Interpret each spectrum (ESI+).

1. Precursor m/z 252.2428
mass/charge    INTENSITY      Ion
140.1433       100            C9H18N+
153.1385       44             C9H17N2+ loss of C6H13N
195.1852       16             C12H23N2+ loss of C3H7N
180.1744       7              C12H22N+ loss of C3H8N2
98.0964        5              C6H12N+
138.1276       4              C9H16N+
96.0809        4
252.2440       3              C15H30N3+ (precursor)
155.1539       3
100.1121       2
-> Likely formula C15H29N3 ([M+H]+, ion C15H30N3+). It comes off at 4322 s.

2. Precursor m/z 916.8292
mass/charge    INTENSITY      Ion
95.0855        100            C7H11+
618.5599       81             C40H74O4+•
109.1013       57             C8H13+
616.5201       53
615.5302       50             C40H71O4+
617.5511       42             C40H73O4+
606.5483       38             C38H72NO4+
580.5407       38
107.0858       34             C8H11+
602.5137       33             C38H68NO4+
898.9835       31
424.9712       31
615.7523       29
354.9646       27
298.1636       27             C15H24NO5+
155.9914       27
345.0207       27
100.0849       26
102.9946       24
-> The ion is C58H110NO6+. Likely class: Glycerolipids. It comes off at 4324 s.

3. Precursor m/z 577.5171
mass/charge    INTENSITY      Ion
577.5188       100            C37H69O4+ (precursor)
95.0856        47             C7H11+
109.1012       33             C8H13+
97.1013        22             C7H13+
265.2524       20             C18H33O+
135.1168       17             C10H15+
123.1168       16             C9H15+
121.1012       15             C9H13+
239.2368       13             C16H31O+
111.1169       10             C8H15+
149.1322       9              C11H17+
247.2419       8              C18H31+
137.1325       8              C10H17+
151.1482       5              C11H19+
107.0855       4              C8H11+
93.0700        4              C7H9+
165.1637       4              C12H21+
163.1481       3              C12H19+
125.1324       2              C9H17+
221.2271       2              C16H29+
111.0805       2
153.1270       2
99.0802        1
179.1793       1
139.1118       1
177.1646       1
237.2187       1
113.0963       1
205.1941       1
-> The ion is C37H69O4+. Likely class: Glycerolipids. It comes off at 4337 s.

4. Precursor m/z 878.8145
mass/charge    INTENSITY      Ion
577.5187       100            C37H69O4+
579.5337       84             C37H71O4+
605.5493       77             C39H73O4+
95.0856        22             C7H11+
109.1012       15             C8H13+
265.2524       13             C18H33O+
607.5641       13             C39H75O4+
97.1012        12             C7H13+
123.1168       11             C9H15+
239.2370       10             C16H31O+
341.3045       7              C21H41O3+
135.1166       6              C10H15+
121.1011       6              C9H13+
111.1168       6              C8H15+
267.2680       5              C18H35O+
247.2415       5              C18H31+
137.1324       5              C10H17+
549.4886       4              C35H65O4+
551.5014       4              C35H67O4+
313.2748       3
633.5786       3
149.1317       3
151.1481       3
165.1633       2
107.0854       2
-> [M+NH4]+ of TG 52:1, C55H104O6 (rule-based lipid annotation). It comes off at 4340 s.

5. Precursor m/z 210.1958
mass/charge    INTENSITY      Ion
153.1384       100            C9H17N2+ loss of C3H7N
138.1276       38             C9H16N+ loss of C3H8N2
98.0964        17             C6H12N+
113.1073       11             C6H13N2+ loss of C6H11N
193.1697       9              C12H21N2+ loss of NH3
150.1276       8              C10H16N+ loss of C2H8N2
96.0809        7              C6H10N+
150.0911       5
168.1379       4
192.1378       4
148.1120       4
149.1198       3
164.1071       2
-> Likely formula C12H23N3 ([M+H]+, ion C12H24N3+). It comes off at 4341 s.

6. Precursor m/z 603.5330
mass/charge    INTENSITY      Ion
603.5345       100            C39H71O4+ (precursor)
95.0856        52             C7H11+
265.2526       36             C18H33O+
109.1012       34             C8H13+
135.1168       34             C10H15+
121.1012       31             C9H13+
97.1013        29             C7H13+
247.2418       16             C18H31+
149.1325       16             C11H17+
123.1169       13             C9H15+
111.1170       13             C8H15+
93.0700        10             C7H9+
107.0856       8              C8H11+
151.1481       7              C11H19+
165.1635       6              C12H21+
163.1479       6              C12H19+
139.1115       5              C9H15O+
137.1322       5              C10H17+
153.1277       4              C10H17O+
113.0958       3              C7H13O+
177.1640       3              C13H21+
111.0806       3              C7H11O+
125.0956       2              C8H13O+
125.1328       2
91.0542        2
205.1951       2
97.0651        2
191.1795       2
99.0807        2
167.1441       2
179.1793       1
127.1124       1
-> Likely formula C39H72O5 ([M+H-H2O]+, ion C39H71O4+). Likely class: Glycerolipids. It comes off at 4349 s.

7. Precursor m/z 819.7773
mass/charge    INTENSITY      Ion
257.2471       100            C16H33O2+
97.1011        40             C7H13+
111.1169       27             C8H15+
184.0731       21             C9H12O4+•
551.4971       10
563.5385       8              C37H71O3+
239.2375       8              C16H31O+
714.1942       7
95.0859        7              C7H11+
106.9115       7
275.0069       7
142.0481       6
336.0256       6
446.7892       6
111.9024       6
667.9780       5
188.1311       5
654.5369       5
103.9973       5
242.8533       5
444.8226       5
126.1423       4
-> Likely formula C53H102O5 ([M+H]+, ion C53H103O5+). Likely class: Glycerolipids. It comes off at 4356 s.

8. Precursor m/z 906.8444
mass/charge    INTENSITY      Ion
605.5495       100            C39H73O4+
633.5809       49             C41H77O4+
607.5657       41             C39H75O4+
579.5339       21             C37H71O4+
95.0856        19             C7H11+
109.1012       15             C8H13+
551.5028       12             C35H67O4+
97.1012        11             C7H13+
123.1169       10             C9H15+
265.2525       8              C18H33O+
577.5189       7              C37H69O4+
267.2682       7              C18H35O+
111.1169       6              C8H15+
523.4715       6              C33H63O4+
239.2367       5              C16H31O+
661.6122       5              C43H81O4+
137.1323       4              C10H17+
121.1013       3
293.2840       3
135.1169       3
341.3046       3
321.3140       2
151.1480       2
149.1321       2
-> triacylglycerol; TG 54:1; C57H108O6; [M+NH4]+. It comes off at 4360 s.

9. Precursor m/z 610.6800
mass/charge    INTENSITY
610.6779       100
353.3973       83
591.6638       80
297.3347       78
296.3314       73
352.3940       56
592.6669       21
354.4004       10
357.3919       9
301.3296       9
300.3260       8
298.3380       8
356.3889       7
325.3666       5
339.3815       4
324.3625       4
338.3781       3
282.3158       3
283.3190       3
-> Unknown. It comes off at 4367 s.

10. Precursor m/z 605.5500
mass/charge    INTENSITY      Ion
605.5494       100            C39H73O4+ (precursor)
95.0856        18             C7H11+
109.1012       14             C8H13+
97.1013        12             C7H13+
265.2525       11             C18H33O+
123.1169       8              C9H15+
135.1168       7              C10H15+
111.1169       7              C8H15+
121.1012       6              C9H13+
267.2683       5              C18H35O+
247.2417       4              C18H31+
149.1324       4              C11H17+
137.1324       4              C10H17+
165.1636       2              C12H21+
151.1481       2              C11H19+
107.0856       2              C8H11+
125.1325       2              C9H17+
293.2838       2              C20H37O+
93.0700        2              C7H9+
163.1481       1              C12H19+
249.2575       1              C18H33+
239.2367       1              C16H31O+
139.1115       1              C9H15O+
153.1270       1              C10H17O+
266.2554       1
179.1795       1              C13H23+
111.0806       1
99.0806        1
341.3049       1
177.1634       1
193.1943       1
113.0962       1
-> The ion is C39H73O4+. Likely class: Glycerolipids. It comes off at 4367 s.

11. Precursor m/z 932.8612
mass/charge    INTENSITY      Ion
634.5840       100
632.5682       60
606.5530       52
95.0856        43             C7H11+
660.5981       42
633.5811       41             C41H77O4+
578.5209       30
631.5640       30             C41H75O4+
605.5486       26             C39H73O4+
109.1011       24             C8H13+
97.1012        23             C7H13+
265.2526       20             C18H33O+
577.5184       17             C37H69O4+
659.5980       17             C43H79O4+
662.6174       16
604.5354       16
121.1010       15             C9H13+
123.1167       14             C9H15+
135.1166       14             C10H15+
550.4913       12
688.6303       12
111.1167       11             C8H15+
608.5698       11
266.2566       10
137.1326       9              C10H17+
549.4866       8              C35H65O4+
149.1321       8              C11H17+
603.5342       8              C39H71O4+
293.2846       6              C20H37O+
661.6125       6              C43H81O4+
110.1048       6
607.5651       6              C39H75O4+
321.3147       4              C22H41O+
136.1203       4
239.2369       4
247.2424       3
-> Lipid: TG 56:2 (C59H110O6, [M+NH4]+). It comes off at 4368 s.

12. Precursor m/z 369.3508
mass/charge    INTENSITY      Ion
369.3516       100            C27H45+ (precursor)
147.1168       21             C11H15+
161.1323       19             C12H17+
135.1167       13             C10H15+
109.1012       11             C8H13+
175.1480       9              C13H19+
95.0856        9              C7H11+
149.1324       8              C11H17+
243.2105       7              C18H27+
215.1790       7              C16H23+
259.2418       7              C19H31+
189.1635       6              C14H21+
203.1790       6              C15H23+
257.2261       6              C19H29+
123.1169       5              C9H15+
121.1011       5              C9H13+
233.2263       5              C17H29+
287.2732       5              C21H35+ loss of C6H10
229.1947       4              C17H25+
273.2574       4              C20H33+ loss of C7H12
163.1479       4              C12H19+
133.1011       3              C10H13+
97.1012        3              C7H13+
111.1170       3              C8H15+
201.1636       3              C15H21+
247.2418       3              C18H31+
217.1946       3              C16H25+
107.0855       3              C8H11+
219.2105       3              C16H27+
205.1949       3              C15H25+
137.1323       3              C10H17+
119.0854       2              C9H11+
245.2265       2              C18H29+
151.1480       2              C11H19+
193.1945       2              C14H25+
177.1637       2              C13H21+
-> The ion is C27H45+. Likely class: Steroids and steroid derivatives. It comes off at 4372 s.

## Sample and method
Species: Homo sapiens
Mass spectrometer: LTQ Orbitrap Velos
Study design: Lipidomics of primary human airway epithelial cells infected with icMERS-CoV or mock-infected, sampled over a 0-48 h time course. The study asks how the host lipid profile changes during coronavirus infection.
This injection: treatment: mock infection; time: 48 h; material: primary human airway epithelial cells; method: lipidomics LC-MS/MS positive mode, HSS T3 column, LTQ Orbitrap Velos
Study: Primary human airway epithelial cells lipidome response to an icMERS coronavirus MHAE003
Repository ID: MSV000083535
